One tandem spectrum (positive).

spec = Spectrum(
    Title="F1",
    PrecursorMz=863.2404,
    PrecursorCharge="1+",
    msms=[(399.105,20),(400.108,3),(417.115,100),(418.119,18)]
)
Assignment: No confident match or formula. It comes off at 176 s.

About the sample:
Source: Mus musculus
Instrument: Q Exactive
Study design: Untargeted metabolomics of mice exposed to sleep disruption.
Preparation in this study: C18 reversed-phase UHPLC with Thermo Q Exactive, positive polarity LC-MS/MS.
Strain: C57BL/6N
Method: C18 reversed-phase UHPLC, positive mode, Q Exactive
Treatment: sleep disruption (group not specified)
Project: ONR MouseStudy
Tags: Sleep disruption
MassIVE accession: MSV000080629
